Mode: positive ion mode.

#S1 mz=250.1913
> 70 %: 112.0758 [C6H10NO+ (C8H14N2 lost)] / 120.0809 [C8H10N+ (C6H14N2O lost)] / 250.1914 [precursor] | 10–30 %: 186.0551 / 232.0607 | ≤ 10 %: 94.0652 [C6H8N+ (C8H16N2O lost)] / 214.0499 / 169.1336 [C9H17N2O+ (C5H7N lost)] / 204.0658 / 114.0915 / 139.1232 / 158.0599
Assignment: The ion is C14H24N3O+. RT 0.9 min.

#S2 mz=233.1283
> 70 %: 216.1261 [C13H16N2O+•] / 233.1286 [precursor] | 10–30 %: 97.0285 [C5H5O2+ (C8H12N2 lost)] / 86.0602 [C4H8NO+ (C9H9NO lost)] | ≤ 10 %: 84.0810 [C5H10N+ (C8H7NO2 lost)] / 215.1186 [C13H15N2O+ (H2O lost)] / 109.0285 [C6H5O2+ (C7H12N2 lost)] / 173.0176 / 162.0917 [C10H12NO+ (C3H5NO lost)] / 187.0869 [C11H11N2O+ (C2H6O lost)] / 149.0026 / 86.0966 [C5H12N+ (C8H5NO2 lost)] / 116.0705 [C5H10NO2+ (C8H7N lost)] / 99.0441 [C5H7O2+ (C8H10N2 lost)] / 127.0391 / 160.0756 / 132.1026 / 187.1231 / 188.1073 / 170.0967
Assignment: Likely formula C13H16N2O2 ([M+H]+, ion C13H17N2O2+). RT 1.0 min.

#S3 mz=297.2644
> 70 %: 297.2645 [precursor] | 10–30 %: 86.0966 [C5H12N+] / 99.0917 [C5H11N2+ (C11H22N2O lost)] | ≤ 10 %: 184.1810 [C10H22N3+ (C6H11NO lost)] / 210.1602 [C11H20N3O+ (C5H13N lost)] / 194.1651 [C11H20N3+ (C5H13NO lost)] / 110.0714 [C5H8N3+ (C11H25NO lost)] / 280.2377 [C16H30N3O+ (NH3 lost)] / 226.1916 [C12H24N3O+ (C4H9N lost)] / 199.1806 [C11H23N2O+ (C5H10N2 lost)] / 166.0614 / 212.1762 [C11H22N3O+ (C5H11N lost)] / 252.2434 [C15H30N3+ (CH3NO lost)]
Assignment: Likely formula C16H32N4O ([M+H]+, ion C16H33N4O+). RT 1.0 min.

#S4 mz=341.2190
> 70 %: 282.1809 [C14H24N3O3+ (C2H5NO lost)] / 341.2192 [precursor] / 299.2072 [C14H27N4O3+ (C2H2O lost)] | 30–70 %: 223.1445 [C12H19N2O2+ (C4H10N2O2 lost)] | 10–30 %: 311.1712 [C14H23N4O4+ (C2H6 lost)] / 240.1705 [C12H22N3O2+ (C4H7NO2 lost)] / 196.1084 [C9H14N3O2+ (C7H15NO2 lost)] / 166.0976 [C8H12N3O+ (C8H17NO3 lost)] / 281.1968 [C14H25N4O2+ (C2H4O2 lost)] / 84.0810 [C5H10N+] / 126.0916 [C7H12NO+] / 295.1771 [C14H23N4O3+ (C2H6O lost)] | ≤ 10 %: 129.1023 [C6H13N2O+] / 323.2068 [C16H27N4O3+ (H2O lost)] / 264.1713 [C14H22N3O2+ (C2H7NO2 lost)] / 139.0865 / 97.0289 / 205.1351 / 251.1095 / 323.1674 / 127.0396 / 323.1282
Assignment: Best ion formula, uncertain: C16H29N4O4+. RT 1.0 min.

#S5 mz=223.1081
> 70 %: 120.0808 [C8H10N+ phenylalanine immonium] | 30–70 %: 166.0864 [C9H12NO2+ from *NC(Cc1ccccc1)C(=O)O] | 10–30 %: 177.1024 [C10H13N2O+ (CH2O2 lost)] | ≤ 10 %: 223.1086 [precursor] / 81.0337 / 149.0599 [C9H9O2+ from *C(Cc1ccccc1)C(=O)O] / 131.0492 [C9H7O+ (C2H8N2O2 lost)]
Assignment: Neutral formula C11H14N2O3 ([M+H]+); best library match Glycyl-L-phenylalanine, SMILES NCC(=O)NC(Cc1ccccc1)C(=O)O. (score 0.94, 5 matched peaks). RT 1.0 min.

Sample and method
Source: Amycolatopsis
Acquired on: Q-Exactive
Study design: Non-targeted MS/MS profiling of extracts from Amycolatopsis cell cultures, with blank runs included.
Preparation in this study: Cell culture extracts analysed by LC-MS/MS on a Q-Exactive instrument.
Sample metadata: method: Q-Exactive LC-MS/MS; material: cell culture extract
Title: Amycolatopsis Extracts
